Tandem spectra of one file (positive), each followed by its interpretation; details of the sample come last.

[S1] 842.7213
93.0696 8 (C7H9+)
95.0853 21 (C7H11+)
109.1010 18 (C8H13+)
121.1011 19 (C9H13+)
123.1167 12 (C9H15+)
135.1168 18 (C10H15+)
149.1325 9 (C11H17+)
209.1902 9 (C14H25O+)
237.2211 8 (C16H29O+)
263.2369 16 (C18H31O+)
545.4561 100 (C35H61O4+)
547.4725 28 (C35H63O4+)
571.4717 39 (C37H63O4+)
599.5037 44 (C39H67O4+)
Lipid: TG 50:5 (C53H92O6, [M+NH4]+). Elutes at 1573 s.

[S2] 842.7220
93.0697 15 (C7H9+)
95.0854 35 (C7H11+)
107.0855 14 (C8H11+)
109.1011 21 (C8H13+)
121.1012 25 (C9H13+)
123.1169 17 (C9H15+)
135.1169 19 (C10H15+)
261.2214 18 (C18H29O+)
263.2369 16 (C18H31O+)
545.4565 89 (C35H61O4+)
547.4728 100 (C35H63O4+)
571.4724 31 (C37H63O4+)
597.4887 53 (C39H65O4+)
599.5047 20 (C39H67O4+)
Level 3: TG 50:5 | C53H92O6 | [M+NH4]+. Sum composition; the individual chains are not resolved. Elutes at 1581 s.

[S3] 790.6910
95.0853 42 (C7H11+)
109.1011 30 (C8H13+)
121.1011 27 (C9H13+)
163.1482 25 (C12H19+)
491.4097 42 (C31H55O4+)
493.4259 62 (C31H57O4+)
495.4410 64 (C31H59O4+)
517.4257 77 (C33H57O4+)
519.4409 25 (C33H59O4+)
545.4570 26 (C35H61O4+)
549.4884 28 (C35H65O4+)
573.4876 23 (C37H65O4+)
575.5034 100 (C37H67O4+)
603.5346 29 (C39H71O4+)
Level 3: TG 46:3 | C49H88O6 | [M+NH4]+. Only the total of carbons and double bonds is known. Elutes at 1582 s.

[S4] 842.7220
95.0853 51 (C7H11+)
109.1010 34 (C8H13+)
119.0855 27 (C9H11+)
121.1012 41 (C9H13+)
123.1168 24 (C9H15+)
135.1168 27 (C10H15+)
161.1325 25 (C12H17+)
521.4562 100 (C33H61O4+)
545.4555 28 (C35H61O4+)
547.4725 41 (C35H63O4+)
549.4882 57 (C35H65O4+)
569.4564 34 (C37H61O4+)
571.4718 35 (C37H63O4+)
597.4886 25 (C39H65O4+)
Lipid: TG 50:5 (C53H92O6, [M+NH4]+). Sum composition; the individual chains are not resolved. Elutes at 1591 s.

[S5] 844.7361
95.0853 18 (C7H11+)
97.1010 7 (C7H13+)
109.1010 13 (C8H13+)
121.1012 15 (C9H13+)
123.1168 11 (C9H15+)
135.1169 13 (C10H15+)
149.1326 8 (C11H17+)
237.2213 18 (C16H29O+)
263.2369 13 (C18H31O+)
545.4565 18 (C35H61O4+)
547.4725 99 (C35H63O4+)
573.4877 100 (C37H65O4+)
599.5040 10 (C39H67O4+)
601.5192 16 (C39H69O4+)
triacylglycerol; TG 50:4; C53H94O6; [M+NH4]+. Elutes at 1602 s.

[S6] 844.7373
93.0695 15 (C7H9+)
95.0852 39 (C7H11+)
109.1009 29 (C8H13+)
121.1010 27 (C9H13+)
123.1166 19 (C9H15+)
135.1167 23 (C10H15+)
261.2208 18 (C18H29O+)
545.4561 32 (C35H61O4+)
547.4720 100 (C35H63O4+)
549.4874 86 (C35H65O4+)
571.4717 50 (C37H63O4+)
573.4873 60 (C37H65O4+)
575.5023 18 (C37H67O4+)
599.5038 55 (C39H67O4+)
triacylglycerol; TG 50:4; C53H94O6; [M+NH4]+. Sum composition; the individual chains are not resolved. Elutes at 1612 s.

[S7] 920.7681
293.2312 3
311.2425 5
313.2732 7 (C19H37O3+)
573.5397 5 (C42H69+)
575.5414 100
577.6212 4
599.5266 34 (C39H69NO3+•)
601.5717 3
621.5009 2
623.5691 11
647.5116 18 (C39H69NO6+•)
649.6182 2
885.8395 4
903.8097 45
The ion is C59H102NO6+. Likely class: Glycerolipids. Estimated probability 1.00. Elutes at 1622 s.

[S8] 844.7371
95.0853 58 (C7H11+)
109.1010 41 (C8H13+)
121.1011 33 (C9H13+)
123.1167 25 (C9H15+)
239.2370 25 (C16H31O+)
313.2738 56 (C19H37O3+)
523.4722 83 (C33H63O4+)
547.4725 37 (C35H63O4+)
549.4883 73 (C35H65O4+)
551.5039 50 (C35H67O4+)
571.4721 100 (C37H63O4+)
573.4883 38 (C37H65O4+)
575.5040 34 (C37H67O4+)
599.5033 25 (C39H67O4+)
Level 3: TG 50:4 | C53H94O6 | [M+NH4]+. Elutes at 1622 s.

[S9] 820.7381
95.0853 17 (C7H11+)
97.1008 8 (C7H13+)
109.1010 11 (C8H13+)
121.1010 9 (C9H13+)
123.1167 6 (C9H15+)
135.1167 10 (C10H15+)
237.2214 16 (C16H29O+)
265.2531 10 (C18H33O+)
521.4561 68 (C33H61O4+)
547.4730 38 (C35H63O4+)
549.4882 100 (C35H65O4+)
575.5021 37 (C37H67O4+)
577.5194 6 (C37H69O4+)
603.5333 12 (C39H71O4+)
Lipid: TG 48:2 (C51H94O6, [M+NH4]+). Only the total of carbons and double bonds is known. Elutes at 1626 s.

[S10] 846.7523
95.0853 11 (C7H11+)
97.1010 6 (C7H13+)
109.1010 8 (C8H13+)
121.1011 12 (C9H13+)
123.1167 6 (C9H15+)
135.1169 11 (C10H15+)
149.1326 6 (C11H17+)
219.2107 6 (C16H27+)
237.2213 15 (C16H29O+)
265.2527 10 (C18H33O+)
547.4725 66 (C35H63O4+)
549.4877 7 (C35H65O4+)
575.5031 100 (C37H67O4+)
603.5358 5 (C39H71O4+)
Lipid: TG 50:3 (C53H96O6, [M+NH4]+). Only the total of carbons and double bonds is known. Elutes at 1628 s.

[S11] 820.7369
95.0852 28 (C7H11+)
109.1010 20 (C8H13+)
121.1010 9 (C9H13+)
123.1167 15 (C9H15+)
137.1324 10 (C10H17+)
211.2054 12 (C14H27O+)
239.2374 8 (C16H31O+)
263.2365 12 (C18H31O+)
521.4560 35 (C33H61O4+)
523.4721 94 (C33H63O4+)
547.4724 100 (C35H63O4+)
549.4879 34 (C35H65O4+)
575.5029 88 (C37H67O4+)
577.5188 11 (C37H69O4+)
Level 3: TG 48:2 | C51H94O6 | [M+NH4]+. Sum composition; the individual chains are not resolved. Elutes at 1636 s.

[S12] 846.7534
95.0853 22 (C7H11+)
109.1010 17 (C8H13+)
121.1011 12 (C9H13+)
123.1168 11 (C9H15+)
135.1168 11 (C10H15+)
137.1323 8 (C10H17+)
237.2212 11 (C16H29O+)
263.2369 14 (C18H31O+)
265.2527 7 (C18H33O+)
547.4725 41 (C35H63O4+)
549.4880 100 (C35H65O4+)
573.4877 69 (C37H65O4+)
575.5029 65 (C37H67O4+)
601.5193 29 (C39H69O4+)
Lipid: TG 50:3 (C53H96O6, [M+NH4]+). Only the total of carbons and double bonds is known. Elutes at 1637 s.

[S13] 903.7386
95.0854 1 (C7H11+)
109.1011 1 (C8H13+)
123.1170 1 (C9H15+)
135.1168 1 (C10H15+)
263.2371 1 (C18H31O+)
265.2530 1 (C18H33O+)
303.2296 1 (C18H32NaO2+)
599.5042 9 (C39H67O4+)
601.5192 16 (C39H69O4+)
602.5212 1
621.4853 13
623.5012 19
624.5051 1
903.7411 100 (precursor)
C57H100NaO6+; most likely C57H100O6 as [M+Na]+. No structure assigned. Likely class: Glycerolipids. Estimated probability 0.95. Elutes at 1638 s.

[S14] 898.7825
93.0696 5 (C7H9+)
95.0852 17 (C7H11+)
107.0853 5 (C8H11+)
109.1010 11 (C8H13+)
121.1010 10 (C9H13+)
123.1167 8 (C9H15+)
135.1169 10 (C10H15+)
149.1324 6 (C11H17+)
245.2263 5 (C18H29+)
263.2368 16 (C18H31O+)
265.2525 11 (C18H33O+)
599.5037 59 (C39H67O4+)
601.5184 100 (C39H69O4+)
603.5335 6 (C39H71O4+)
[M+NH4]+ of TG 54:5, C57H100O6 (rule-based lipid annotation). Elutes at 1639 s.

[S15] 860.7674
95.0853 29 (C7H11+)
97.1010 11 (C7H13+)
109.1011 20 (C8H13+)
121.1012 15 (C9H13+)
123.1168 13 (C9H15+)
135.1169 15 (C10H15+)
263.2370 16 (C18H31O+)
265.2528 14 (C18H33O+)
561.4880 84 (C36H65O4+)
563.5036 100 (C36H67O4+)
575.5037 58 (C37H67O4+)
587.5040 41 (C38H67O4+)
589.5195 32 (C38H69O4+)
601.5193 56 (C39H69O4+)
Level 3: TG 51:3 | C54H98O6 | [M+NH4]+. Sum composition; the individual chains are not resolved. Elutes at 1646 s.

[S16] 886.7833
95.0853 22 (C7H11+)
97.1009 8 (C7H13+)
109.1010 16 (C8H13+)
121.1011 14 (C9H13+)
123.1167 10 (C9H15+)
135.1168 13 (C10H15+)
149.1325 8 (C11H17+)
251.2369 11 (C17H31O+)
263.2368 15 (C18H31O+)
265.2525 10 (C18H33O+)
587.5037 67 (C38H67O4+)
589.5191 100 (C38H69O4+)
599.5045 18 (C39H67O4+)
601.5186 63 (C39H69O4+)
triacylglycerol; TG 53:4; C56H100O6; [M+NH4]+. Elutes at 1649 s.

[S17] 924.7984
91.0539 29 (C7H7+)
95.0853 56 (C7H11+)
109.1010 39 (C8H13+)
121.1011 39 (C9H13+)
131.0855 33 (C10H11+)
133.1012 31 (C10H13+)
135.1168 34 (C10H15+)
265.2525 41 (C18H33O+)
339.2893 59 (C21H39O3+)
575.5031 33 (C37H67O4+)
577.5193 84 (C37H69O4+)
603.5351 87 (C39H71O4+)
625.5193 100 (C41H69O4+)
651.5352 73 (C43H71O4+)
triacylglycerol; TG 56:6; C59H102O6; [M+NH4]+. Only the total of carbons and double bonds is known. Elutes at 1653 s.

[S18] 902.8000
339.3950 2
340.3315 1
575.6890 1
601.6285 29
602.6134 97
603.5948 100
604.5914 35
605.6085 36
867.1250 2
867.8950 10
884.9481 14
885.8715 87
Not annotated. Elutes at 1662 s.

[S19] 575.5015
93.0696 13 (C7H9+)
95.0852 66 (C7H11+)
97.1009 21 (C7H13+)
107.0854 13 (C8H11+)
109.1010 46 (C8H13+)
121.1011 25 (C9H13+)
123.1167 29 (C9H15+)
135.1168 23 (C10H15+)
137.1324 14 (C10H17+)
149.1325 14 (C11H17+)
163.1481 9 (C12H19+)
239.2370 10 (C16H31O+)
263.2367 22 (C18H31O+)
575.5028 100 (precursor)
The ion is C37H67O4+. Likely class: Glycerolipids. Estimated probability 0.99. Elutes at 1662 s.

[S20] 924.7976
91.0539 28 (C7H7+)
95.0853 43 (C7H11+)
105.0697 24 (C8H9+)
109.1010 27 (C8H13+)
119.0856 27 (C9H11+)
121.1012 26 (C9H13+)
133.1012 27 (C10H13+)
203.1794 41 (C15H23+)
265.2531 22 (C18H33O+)
339.2892 26 (C21H39O3+)
341.3049 27 (C21H41O3+)
577.5197 82 (C37H69O4+)
603.5351 100 (C39H71O4+)
625.5208 35 (C41H69O4+)
[M+NH4]+ of TG 56:6, C59H102O6 (rule-based lipid annotation). Sum composition; the individual chains are not resolved. Elutes at 1662 s.

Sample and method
Mass spectrometer: LTQ Velos ETD
Method: LC-MS/MS lipidomics, positive mode
Run type: pooled QC
Study: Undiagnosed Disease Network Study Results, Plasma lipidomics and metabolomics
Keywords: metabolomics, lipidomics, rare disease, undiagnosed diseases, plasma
